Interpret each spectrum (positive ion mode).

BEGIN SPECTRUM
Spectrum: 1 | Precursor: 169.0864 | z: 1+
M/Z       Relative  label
109.0649  1.000     C7H9O+ loss of C2H4O2
111.0441  0.533     C6H7O2+ loss of C3H6O
123.0805  0.401     C8H11O+ loss of CH2O2
151.0755  0.312     C9H11O2+ loss of H2O
141.0547  0.215     C7H9O3+ loss of C2H4
109.0285  0.147     C6H5O2+ loss of C3H8O
81.0701   0.143     C6H9+ loss of C3H4O3
95.0856   0.106     C7H11+ loss of C2H2O3
123.1168  0.085
107.0856  0.072     C8H11+ loss of CH2O3
124.0756  0.054
79.0545   0.054     C6H7+ loss of C3H6O3
126.0311  0.051
105.0699  0.046     C8H9+ loss of CH2O2 + H2O
110.0680  0.036
99.0442   0.033
69.0702   0.032
67.0546   0.032
109.1010  0.032
71.0495   0.032
141.0912  0.030
83.0494   0.029
84.9600   0.028
125.0601  0.028
95.0493   0.024
57.0340   0.024
133.0649  0.024
124.0839  0.022
84.0810   0.021
81.0338   0.021
93.0700   0.020
END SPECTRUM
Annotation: The ion is C9H13O3+. Confidence 1.00. RT = 99 s.
Possible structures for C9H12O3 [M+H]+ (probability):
- 3-methyl-2-(3-oxobutyl)-2H-furan-5-one, CC(=O)CCC1OC(=O)C=C1C: 14%
- Epoxyoxophorone, CC1(C)CC(=O)C2OC2(C)C1=O: 4%
- 2-(3-oxobutyl)cyclopentane-1,3-dione, CC(=O)CCC1C(=O)CCC1=O: 3%
- CC(=O)CCC1=C(C)COC1=O (in silico): 3%
- something else: 76%

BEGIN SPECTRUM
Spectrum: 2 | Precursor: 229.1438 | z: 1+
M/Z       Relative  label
99.0441   1.000     C5H7O2+
95.0492   0.695     C6H7O+
183.0918  0.392
169.1225  0.342     C10H17O2+ loss of C2H4O2
153.0911  0.285     C9H13O2+ loss of C3H8O2
109.0649  0.283     C7H9O+
151.1119  0.156     C10H15O+ loss of C2H6O3
135.0805  0.132     C9H11O+ loss of C3H10O3
71.0495   0.105     C4H7O+
211.1329  0.101     C12H19O3+ loss of H2O
133.1013  0.089
93.0700   0.074     C7H9+
211.0863  0.070
84.0810   0.060
86.0966   0.056
95.0856   0.055     C7H11+
193.1223  0.051     C12H17O2+ loss of 2 H2O
175.1118  0.050     C12H15O+ loss of 3 H2O
70.0655   0.046
107.0856  0.043     C8H11+
111.0805  0.038
81.0701   0.036
109.1014  0.036
147.1169  0.034
116.0706  0.033
123.0803  0.030
184.0959  0.029
105.0699  0.029
72.0811   0.028
69.0703   0.025
67.0546   0.025
119.0855  0.024
188.0709  0.024
147.0804  0.023
85.0651   0.023
165.0908  0.023
END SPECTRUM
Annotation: C12H21O4+; most likely C12H20O4 as [M+H]+. No structure assigned. Confidence 0.94. RT = 115 s

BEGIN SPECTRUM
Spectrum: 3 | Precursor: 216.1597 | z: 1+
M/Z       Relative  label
198.1489  1.000     C11H20NO2+ loss of H2O
216.1597  0.938     C11H22NO3+ precursor
180.1384  0.581     C11H18NO+ loss of 2 H2O
144.0809  0.198
159.1494  0.198
86.0966   0.197     C5H12N+
142.1228  0.143     C8H16NO+ loss of C3H6O2
70.0655   0.132     C4H8N+
135.1169  0.121
81.0701   0.115     C6H9+
98.0601   0.100     C5H8NO+
152.1435  0.091     C10H18N+ loss of CH2O2 + H2O
84.0809   0.089     C5H10N+
162.1280  0.085     C11H16N+ loss of 3 H2O
198.0220  0.084
121.1013  0.082
169.0761  0.080
95.0856   0.075     C7H11+
69.0703   0.073     C5H9+
84.0446   0.073     C4H6NO+
93.0700   0.068     C7H9+
143.0703  0.068     C7H11O3+ loss of C4H11N
153.1274  0.067     C10H17O+ loss of CH5NO2
85.0649   0.066     C5H9O+
72.0811   0.065     C4H10N+
145.0761  0.064
107.0855  0.061     C8H11+
82.0653   0.058     C5H8N+
163.1118  0.056     C11H15O+ loss of 2 H2O + NH3
127.1118  0.049     C8H15O+ loss of C3H7NO2
145.1011  0.049     C11H13+ loss of H9NO3
199.0966  0.049
79.0545   0.046     C6H7+
57.0340   0.043     C3H5O+
125.0962  0.043     C8H13O+ loss of C3H9NO2
97.0649   0.043     C6H9O+
END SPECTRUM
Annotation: C11H22NO3+; most likely C11H21NO3 as [M+H]+. No structure assigned. Confidence 0.89. RT = 107 s

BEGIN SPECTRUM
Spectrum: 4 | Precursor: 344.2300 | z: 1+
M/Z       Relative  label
89.0598   1.000     C4H9O2+
133.0860  0.633
327.2012  0.254     C14H31O8+ loss of NH3
177.1124  0.143     C8H17O4+
86.0966   0.131
72.0811   0.094
84.0810   0.090
184.0969  0.087     C9H14NO3+
200.1396  0.078
116.0707  0.074
101.0599  0.070     C5H9O2+
186.1242  0.064
70.0655   0.062
239.1490  0.031
183.1133  0.027
221.1386  0.026
214.1188  0.025
228.1347  0.025
130.0865  0.024
283.1755  0.024
87.0441   0.023
166.0863  0.023
186.0881  0.022
84.0446   0.022
107.0704  0.022
155.1180  0.022
129.1022  0.021
141.1024  0.021
END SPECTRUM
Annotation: Best structure, with high confidence: heptaethylene glycol, OCCOCCOCCOCCOCCOCCOCCO (C14H30O8, [M+NH4]+). Likely class: Organooxygen compounds. Confidence 0.92. RT = 109 s.
Possible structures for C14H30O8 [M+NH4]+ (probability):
- heptaethylene glycol, OCCOCCOCCOCCOCCOCCOCCO: 92%
- something else: 8%

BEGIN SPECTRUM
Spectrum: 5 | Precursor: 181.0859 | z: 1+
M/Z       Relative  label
163.0755  1.000     C10H11O2+ loss of H2O
135.0805  0.754     C9H11O+ loss of CH2O2
121.0649  0.729     C8H9O+ loss of C2H4O2
181.0858  0.691     C10H13O3+ precursor
94.0652   0.412
99.0441   0.375     C5H7O2+ loss of C5H6O
95.0492   0.351     C6H7O+ loss of C4H6O2
93.0700   0.306     C7H9+ loss of C3H4O3
163.0392  0.274
80.0497   0.260
121.1013  0.259
138.0914  0.233
107.0855  0.228     C8H11+ loss of C2H2O3
136.0757  0.212
140.0705  0.194
164.0697  0.181
117.0700  0.169     C9H9+ loss of CH2O2 + H2O
79.0545   0.158     C6H7+
55.0548   0.147     C4H7+
101.0598  0.142     C5H9O2+ loss of C5H4O
153.0913  0.141     C9H13O2+ loss of CO
56.9653   0.133
111.0804  0.133     C7H11O+ loss of C3H2O2
91.0542   0.126     C7H7+ loss of C3H6O3
123.0803  0.125     C8H11O+ loss of C2H2O2
133.1356  0.119
83.0493   0.113     C5H7O+ loss of C5H6O2
123.0441  0.104     C7H7O2+ loss of C3H6O
107.0492  0.103     C7H7O+ loss of C3H6O2
163.1117  0.097
164.1070  0.092
81.0701   0.090     C6H9+
135.1166  0.087
157.1464  0.086
121.0287  0.086     C7H5O2+ loss of C3H8O
97.0648   0.085     C6H9O+ loss of C4H4O2
END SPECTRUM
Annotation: The ion is C10H13O3+. Confidence 1.00. RT = 114 s

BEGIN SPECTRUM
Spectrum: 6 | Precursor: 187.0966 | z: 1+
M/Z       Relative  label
123.0805  1.000     C8H11O+ loss of CH2O2 + H2O
95.0856   0.333     C7H11+ loss of C2H4O4
151.0755  0.330     C9H11O2+ loss of 2 H2O
81.0701   0.169     C6H9+
86.0966   0.157
169.0860  0.142     C9H13O3+ loss of H2O
105.0699  0.114     C8H9+ loss of CH6O4
141.0910  0.106     C8H13O2+ loss of CH2O2
138.0914  0.096
79.0545   0.088     C6H7+
84.0809   0.077
187.0968  0.058     C9H15O4+ precursor
170.1176  0.055
156.1021  0.051
110.0965  0.049
170.1541  0.038
97.0648   0.030
124.0837  0.028
69.0703   0.027
133.0649  0.023
125.0597  0.022
67.0546   0.021
129.1022  0.020
110.0602  0.020
END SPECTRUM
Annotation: Best formula C9H14O4 as [M+H]+; not identified further. RT = 113 s

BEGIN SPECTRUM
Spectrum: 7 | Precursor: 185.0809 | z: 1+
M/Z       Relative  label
153.0548  1.000     C8H9O3+ loss of CH4O
125.0598  0.420     C7H9O2+ loss of C2H4O2
185.0810  0.355     C9H13O4+ precursor
154.0626  0.280     C8H10O3+•
139.0755  0.121
126.0914  0.085
170.0575  0.076
110.0363  0.055
111.0805  0.047
84.9599   0.043
93.0700   0.038
139.0390  0.038     C7H7O3+ loss of C2H6O
139.0867  0.034
83.0857   0.034
166.0861  0.032
END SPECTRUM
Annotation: [M+H]+ of 3,4,5-Trimethoxyphenol (C9H12O4); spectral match. COc1cc(O)cc(OC)c1OC. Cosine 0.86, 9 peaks. RT = 102 s

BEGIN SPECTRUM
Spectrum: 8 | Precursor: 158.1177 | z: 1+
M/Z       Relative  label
158.1177  1.000     C8H16NO2+ precursor
97.0649   0.519     C6H9O+ loss of C2H7NO
69.0702   0.168     C5H9+ loss of C3H7NO2
97.1012   0.124     C7H13+ loss of CH3NO2
55.0548   0.069     C4H7+
140.1070  0.044     C8H14NO+ loss of H2O
143.0730  0.040
95.0856   0.022     C7H11+ loss of CH5NO2
112.1121  0.020
111.0554  0.016
98.0685   0.015
84.0810   0.014
70.0654   0.013
83.0493   0.013
83.0857   0.011
END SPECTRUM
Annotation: The ion is C8H16NO2+. Confidence 1.00. RT = 108 s

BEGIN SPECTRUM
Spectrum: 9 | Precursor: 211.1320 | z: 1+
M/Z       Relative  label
99.0442   1.000     C5H7O2+
135.0805  0.359     C9H11O+ loss of C3H8O2
169.1225  0.258     C10H17O2+ loss of C2H2O
95.0493   0.241     C6H7O+
109.0649  0.226     C7H9O+
71.0495   0.159     C4H7O+
133.1012  0.134
93.0700   0.126     C7H9+
151.1119  0.120     C10H15O+ loss of C2H4O2
153.0912  0.097     C9H13O2+ loss of C3H6O
175.1117  0.070     C12H15O+ loss of 2 H2O
95.0856   0.067     C7H11+
193.1217  0.057     C12H17O2+ loss of H2O
107.0856  0.054     C8H11+
194.0812  0.051
123.0806  0.047     C8H11O+ loss of C4H8O2
70.0655   0.044
147.1170  0.041
109.1013  0.041     C8H13+
111.0805  0.040     C7H11O+
192.1016  0.036
84.0810   0.035
81.0702   0.035
164.1069  0.034
105.0700  0.033
165.1276  0.033
97.0762   0.030
166.0862  0.029
67.0546   0.028
69.0703   0.025
194.1301  0.024
150.0910  0.024
147.0810  0.023
91.0543   0.023
55.0548   0.023
83.0494   0.023
END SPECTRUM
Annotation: The ion is C12H19O3+. Confidence 1.00. RT = 110 s

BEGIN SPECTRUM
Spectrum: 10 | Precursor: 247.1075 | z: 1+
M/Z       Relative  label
156.0810  1.000     C11H10N+ loss of C2H5NO3
230.0813  0.279     C13H12NO3+ loss of NH3
174.0915  0.211     C11H12NO+ loss of C2H3NO2
188.0706  0.162     C11H10NO2+ loss of C2H5NO
247.1077  0.136     C13H15N2O3+ precursor
86.0966   0.124
170.0602  0.117     C11H8NO+ loss of C2H7NO2
144.0809  0.109     C10H10N+
184.0758  0.103     C12H10NO+ loss of CH5NO2
229.0972  0.098     C13H13N2O2+ loss of H2O
130.0652  0.078     C9H8N+
202.0863  0.075     C12H12NO2+ loss of CH3NO
146.0601  0.072     C9H8NO+
132.0808  0.060     C9H10N+
87.0998   0.053
147.0918  0.052     C9H11N2+
160.0759  0.050     C10H10NO+ loss of C3H5NO2
168.0809  0.045     C12H10N+ loss of CH5NO3
212.0707  0.041     C13H10NO2+ loss of H2O + NH3
157.0846  0.033
183.0913  0.032
84.0810   0.032
129.0699  0.031
201.1018  0.027
74.0240   0.023
112.1121  0.023
158.0966  0.023
END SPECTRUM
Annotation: C13H15N2O3+; most likely C13H14N2O3 as [M+H]+. No structure assigned. Confidence 0.95. RT = 98 s.
Possible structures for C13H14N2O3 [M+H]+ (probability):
- O=C(O)C1Cc2c([nH]c3ccccc23)C(CO)N1: 43%
- 2-amino-5-(1H-indol-3-yl)-4-oxopentanoic acid, NC(CC(=O)Cc1c[nH]c2ccccc12)C(=O)O: 4%
- something else: 53%

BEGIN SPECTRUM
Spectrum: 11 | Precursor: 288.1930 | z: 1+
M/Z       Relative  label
143.1181  1.000     C7H15N2O+
129.1023  0.565     C6H13N2O+
86.0966   0.503     C5H12N+
72.0811   0.341     C4H10N+
171.1131  0.215     C8H15N2O2+
84.0810   0.172     C5H10N+
116.0707  0.138     C5H10NO2+
132.1021  0.136     C6H14NO2+
157.0975  0.118     C7H13N2O2+
75.0556   0.117     C2H7N2O+
118.0863  0.114     C5H12NO2+
70.0655   0.103     C4H8N+
144.1022  0.086     C7H14NO2+
271.1654  0.080     C13H23N2O4+ loss of NH3
225.1600  0.053     C12H21N2O2+ loss of CH5NO2
110.0715  0.049     C5H8N3+
112.0759  0.048     C6H10NO+
130.0863  0.044     C6H12NO2+
144.1213  0.044
272.0918  0.036
156.0772  0.036
128.1073  0.035
69.0702   0.034
120.0809  0.031
127.0391  0.028
117.0742  0.027
55.0548   0.026
203.1387  0.026
86.0604   0.026
128.0706  0.025
123.0440  0.024
188.0696  0.023
157.1331  0.022
101.0598  0.022
107.0495  0.022
END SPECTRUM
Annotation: C13H26N3O4+; most likely C13H25N3O4 as [M+H]+. No structure assigned. Confidence 0.96. RT = 101 s.
Possible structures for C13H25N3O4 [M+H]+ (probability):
- Gly-Ile-Val, CCC(C)C(NC(=O)CN)C(=O)NC(C(=O)O)C(C)C: 23%
- Gly-Leu-Val, CC(C)CC(NC(=O)CN)C(=O)NC(C(=O)O)C(C)C: 7%
- something else: 70%

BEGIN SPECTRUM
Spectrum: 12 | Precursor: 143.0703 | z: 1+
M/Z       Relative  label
69.0702   1.000     C5H9+ loss of C2H2O3
79.0545   0.276     C6H7+ loss of CH2O2 + H2O
143.0704  0.261     C7H11O3+ precursor
97.0649   0.207     C6H9O+ loss of CH2O2
79.0181   0.180     C5H3O+ loss of C2H8O2
73.0651   0.138     C4H9O+ loss of C3H2O2
84.9598   0.131
88.0232   0.105
81.0337   0.094     C5H5O+ loss of C2H6O2
55.0548   0.051     C4H7+ loss of C3H4O3
125.0598  0.042     C7H9O2+ loss of H2O
83.0857   0.032
127.0754  0.031
67.0546   0.031
71.0495   0.029
102.9703  0.029
55.0184   0.026
70.0129   0.025
120.0237  0.024
70.0736   0.023
97.1013   0.021
END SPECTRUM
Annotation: The ion is C7H11O3+. Confidence 1.00. RT = 106 s

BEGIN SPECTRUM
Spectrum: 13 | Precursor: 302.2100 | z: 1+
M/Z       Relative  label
86.0966   1.000     C5H12N+
157.1338  0.995     C8H17N2O+
143.1180  0.471     C7H15N2O+
72.0811   0.402     C4H10N+
185.1286  0.336     C9H17N2O2+
285.1230  0.207
171.1129  0.195     C8H15N2O2+
84.0810   0.155     C5H10N+
195.0919  0.118
70.0655   0.116     C4H8N+
158.0272  0.087
144.1020  0.077     C7H14NO2+
255.1339  0.068
231.1705  0.065     C11H23N2O3+ loss of C3H5NO
118.0863  0.062     C5H12NO2+
132.1021  0.061     C6H14NO2+
116.0707  0.061     C5H10NO2+
101.0598  0.046     C5H9O2+
129.1023  0.041     C6H13N2O+
202.0853  0.037
130.0863  0.037
130.0650  0.037
55.0548   0.034
203.1394  0.034
174.0583  0.034
126.0916  0.032
111.0441  0.029
158.1373  0.028
142.0864  0.028
95.0493   0.024
284.1866  0.023
110.0714  0.023
83.0493   0.023
87.0997   0.022
201.1236  0.022
98.0964   0.022
END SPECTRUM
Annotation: C14H28N3O4+; most likely C14H27N3O4 as [M+H]+. No structure assigned. Confidence 0.98. RT = 112 s

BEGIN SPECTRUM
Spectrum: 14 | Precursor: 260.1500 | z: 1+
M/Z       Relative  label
196.1333  1.000     C11H18NO2+ loss of CH2O2 + H2O
214.1439  0.815     C11H20NO3+ loss of CH2O2
74.0240   0.434     C2H4NO2+
187.1330  0.386     C10H19O3+ loss of C2H3NO2
260.1482  0.271     C12H22NO5+ precursor
84.0810   0.263     C5H10N+
123.1168  0.236     C9H15+
70.0655   0.188     C4H8N+
125.0962  0.172     C8H13O+
215.1757  0.170
86.0965   0.161     C5H12N+
189.1122  0.142     C9H17O4+ loss of C3H5NO
145.1336  0.140
116.0707  0.126     C5H10NO2+
133.1012  0.120
225.1125  0.108     C12H17O4+ loss of H2O + NH3
81.0701   0.108     C6H9+
107.0856  0.097     C8H11+
242.1389  0.093     C12H20NO4+ loss of H2O
97.1013   0.087     C7H13+
101.0598  0.083     C5H9O2+
224.1643  0.070
55.0547   0.068     C4H7+
128.1071  0.067     C7H14NO+
224.1286  0.066     C12H18NO3+ loss of 2 H2O
93.0700   0.066     C7H9+
123.0806  0.064     C8H11O+
112.0757  0.063     C6H10NO+
83.0857   0.059     C6H11+
72.0811   0.059     C4H10N+
70.0290   0.059     C3H4NO+
243.1247  0.057
161.0962  0.055     C11H13O+ loss of CH9NO4
200.1176  0.053
120.0809  0.053     C8H10N+
207.1021  0.053     C12H15O3+ loss of 2 H2O + NH3
END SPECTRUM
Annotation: C12H22NO5+; most likely C12H21NO5 as [M+H]+. No structure assigned. Confidence 0.94. RT = 112 s

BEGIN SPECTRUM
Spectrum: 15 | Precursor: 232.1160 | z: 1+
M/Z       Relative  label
130.0500  1.000     C5H8NO3+
148.0605  0.710     C5H10NO4+ loss of C5H8O
84.0446   0.385     C4H6NO+
102.0550  0.306     C4H8NO2+
144.0809  0.298
57.0704   0.184     C4H9+
85.0649   0.160     C5H9O+
86.0966   0.099     C5H12N+
118.0500  0.097     C4H8NO3+
84.0810   0.094     C5H10N+
72.0811   0.077     C4H10N+
158.0814  0.074     C7H12NO3+ loss of C3H6O2
146.0965  0.061
145.0844  0.058
70.0655   0.055     C4H8N+
114.0663  0.037
114.0548  0.034
185.1079  0.033
72.0447   0.032
158.0962  0.031
196.1331  0.029
232.1137  0.027
186.1120  0.026
186.1487  0.024
153.0785  0.024
129.1022  0.023
197.1179  0.023
187.1234  0.022
120.0808  0.022
69.0701   0.021
END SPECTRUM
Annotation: C10H18NO5+; most likely C10H17NO5 as [M+H]+. No structure assigned. Confidence 0.95. RT = 104 s.
Possible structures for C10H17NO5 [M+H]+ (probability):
- CC(C)CC(=O)NC(CCC(=O)O)C(=O)O: 32%
- Glu-C5:0, CCCCC(=O)NC(CCC(=O)O)C(=O)O (in silico): 3%
- something else: 65%

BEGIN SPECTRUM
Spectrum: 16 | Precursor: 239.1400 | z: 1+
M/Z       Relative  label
221.1288  1.000     C12H17N2O2+ loss of H2O
175.1232  0.407     C11H15N2+ loss of CH2O2 + H2O
239.1393  0.244     C12H19N2O3+ precursor
139.1230  0.193     C8H15N2+
107.0605  0.082     C6H7N2+
84.0809   0.057     C5H10N+
101.0598  0.057     C5H9O2+
222.1322  0.049
138.0914  0.046     C8H12NO+
211.1442  0.038
55.0548   0.035
148.1120  0.033
69.0702   0.031
END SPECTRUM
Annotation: C12H19N2O3+; most likely C12H18N2O3 as [M+H]+. No structure assigned. Confidence 0.92. RT = 112 s

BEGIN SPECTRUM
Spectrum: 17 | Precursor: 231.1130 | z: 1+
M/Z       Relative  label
158.0966  1.000     C11H12N+ loss of C2H3NO2
188.0707  0.300     C11H10NO2+ loss of C2H5N
214.0864  0.296     C13H12NO2+ loss of NH3
168.0809  0.189     C12H10N+ loss of CH5NO2
130.0652  0.159     C9H8N+ indolylmethyl (quinolinium)
231.1130  0.157     C13H15N2O2+ precursor
146.0602  0.123     C9H8NO+ loss of C4H7NO
144.0809  0.083     C10H10N+ loss of C3H5NO2
154.0653  0.069     C11H8N+ loss of C2H7NO2
74.0240   0.050     C2H4NO2+
159.1010  0.037
102.0550  0.027     C4H8NO2+
157.0887  0.027
185.1077  0.021     C12H13N2+ loss of CH2O2
143.0732  0.020
END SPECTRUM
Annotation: Level 2: Tetrahydroharman-3-carboxylic acid | C13H14N2O2 | [M+H]+ | CC1NC(C(=O)O)Cc2c1[nH]c1ccccc21. RT = 110 s

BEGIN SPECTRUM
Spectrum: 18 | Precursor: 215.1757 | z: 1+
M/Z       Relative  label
145.1336  1.000     C7H17N2O+ loss of C4H6O
128.1070  0.467     C7H14NO+ loss of C4H9NO
86.0966   0.451     C5H12N+
215.1757  0.237     C11H23N2O2+ precursor
156.1384  0.125     C9H18NO+ loss of C2H5NO
173.1649  0.116     C9H21N2O+ loss of C2H2O
181.0859  0.051
72.0447   0.040     C3H6NO+
71.0495   0.037     C4H7O+
197.1649  0.022     C11H21N2O+ loss of H2O
END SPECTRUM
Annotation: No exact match. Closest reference: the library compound, CCC(=O)NCCCCCNC(C)=O ([M+H]+ 201.1598), shifted by +14.0157 (+CH2). So [M+H]+ of C11H22N2O2. Likely change: one more CH2 (methylated form or homolog). RT = 113 s

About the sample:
Mass spectrometer: Q Exactive
Study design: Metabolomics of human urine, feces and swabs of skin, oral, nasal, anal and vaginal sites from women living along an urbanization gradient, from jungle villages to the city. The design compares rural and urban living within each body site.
Run type: blank
Method: C18 positive ESI, Q Exactive
Data set: Amerindians UrbanizationGradient
MassIVE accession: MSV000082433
